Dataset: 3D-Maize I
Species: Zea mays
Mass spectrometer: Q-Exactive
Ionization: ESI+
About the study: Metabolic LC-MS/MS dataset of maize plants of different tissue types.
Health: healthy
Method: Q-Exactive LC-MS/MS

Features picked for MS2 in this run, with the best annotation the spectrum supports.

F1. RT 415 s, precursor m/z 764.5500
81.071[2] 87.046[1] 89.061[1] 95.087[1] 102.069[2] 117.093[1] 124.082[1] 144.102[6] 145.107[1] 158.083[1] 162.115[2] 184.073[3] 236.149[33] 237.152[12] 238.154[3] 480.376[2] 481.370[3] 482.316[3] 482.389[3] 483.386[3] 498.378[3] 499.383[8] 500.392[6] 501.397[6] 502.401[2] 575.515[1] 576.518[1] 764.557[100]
Level 3: DGTS 37:9 | C47H73NO7 | [M+H]+. Sum composition; the individual chains are not resolved.
Assigned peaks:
144.102 C7H14NO2+
236.149 C10H22NO5+
481.370 C32H49O3+
483.386 C32H51O3+
498.378 C28H52NO6+
499.383 C35H49NO+•
500.392 C35H50NO+

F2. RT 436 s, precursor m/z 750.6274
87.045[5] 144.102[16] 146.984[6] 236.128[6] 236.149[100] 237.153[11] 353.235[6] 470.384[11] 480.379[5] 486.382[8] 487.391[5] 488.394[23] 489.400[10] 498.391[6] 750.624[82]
Level 3: DGTS 35:2 | C45H83NO7 | [M+H]+. Only the total of carbons and double bonds is known.
Assigned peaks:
144.102 C7H14NO2+
236.128 C13H18NO3+
236.149 C10H22NO5+
470.384 C27H52NO5+
486.382 C27H52NO6+
488.394 C27H54NO6+
750.624 C45H84NO7+ (precursor)

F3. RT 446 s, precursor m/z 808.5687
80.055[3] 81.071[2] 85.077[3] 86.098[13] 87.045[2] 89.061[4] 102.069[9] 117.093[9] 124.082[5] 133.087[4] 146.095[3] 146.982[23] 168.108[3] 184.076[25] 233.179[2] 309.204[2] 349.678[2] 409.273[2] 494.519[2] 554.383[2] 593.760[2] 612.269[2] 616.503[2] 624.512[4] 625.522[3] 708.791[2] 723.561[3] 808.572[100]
Unassigned.

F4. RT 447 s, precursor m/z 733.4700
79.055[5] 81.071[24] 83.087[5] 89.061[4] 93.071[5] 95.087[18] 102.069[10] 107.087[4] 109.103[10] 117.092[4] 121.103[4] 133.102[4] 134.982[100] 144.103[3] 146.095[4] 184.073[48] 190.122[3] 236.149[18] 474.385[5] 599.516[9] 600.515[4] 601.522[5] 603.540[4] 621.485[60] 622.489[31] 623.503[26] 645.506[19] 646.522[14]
Unassigned.

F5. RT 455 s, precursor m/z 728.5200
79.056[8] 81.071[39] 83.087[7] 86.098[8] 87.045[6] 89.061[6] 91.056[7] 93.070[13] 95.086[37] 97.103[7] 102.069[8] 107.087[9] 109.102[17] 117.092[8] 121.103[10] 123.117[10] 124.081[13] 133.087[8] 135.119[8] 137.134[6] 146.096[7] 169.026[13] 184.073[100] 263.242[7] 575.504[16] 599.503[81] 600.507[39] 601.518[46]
Ion formula probably C40H75NO8P+.
Assigned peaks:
81.071 C6H9+
93.070 C7H9+
95.086 C7H11+
109.102 C8H13+
123.117 C9H15+
169.026 C4H10O5P+
184.073 C5H15NO4P+
575.504 C37H67O4+ loss of C3H8NO4P
599.503 C39H67O4+ loss of CH8NO4P
601.518 C39H69O4+ loss of CH6NO4P

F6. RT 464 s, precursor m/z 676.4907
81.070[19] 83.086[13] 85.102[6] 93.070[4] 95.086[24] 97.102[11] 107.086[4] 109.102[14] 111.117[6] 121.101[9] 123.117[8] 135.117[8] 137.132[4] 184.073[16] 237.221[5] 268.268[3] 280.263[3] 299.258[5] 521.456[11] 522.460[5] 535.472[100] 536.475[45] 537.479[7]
Composition C36H71NO8P+; not identified further.
Assigned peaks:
81.070 C6H9+
83.086 C6H11+
85.102 C6H13+
93.070 C7H9+
95.086 C7H11+
97.102 C7H13+
109.102 C8H13+
111.117 C8H15+
121.101 C9H13+
123.117 C9H15+
135.117 C10H15+
137.132 C10H17+
184.073 C5H15NO4P+
237.221 C16H29O+
299.258 C18H35O3+
521.456 C33H61O4+ loss of C3H10NO4P
535.472 C34H63O4+ loss of C2H8NO4P

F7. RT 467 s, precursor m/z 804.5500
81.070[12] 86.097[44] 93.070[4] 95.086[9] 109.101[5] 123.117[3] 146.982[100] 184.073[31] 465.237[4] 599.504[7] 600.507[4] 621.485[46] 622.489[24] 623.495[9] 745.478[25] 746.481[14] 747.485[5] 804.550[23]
Level 3: C44H80NO8P | [M+Na]+ | PC 36:4 or isomer. Compound class: phosphatidylcholine.
Assigned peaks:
81.070 C6H9+
86.097 C5H12N+
93.070 C7H9+
95.086 C7H11+
109.101 C8H13+
123.117 C9H15+
146.982 C2H5NaO4P+
745.478 C41H71NaO8P+ loss of C3H9N
804.550 C44H80NNaO8P+ (precursor)
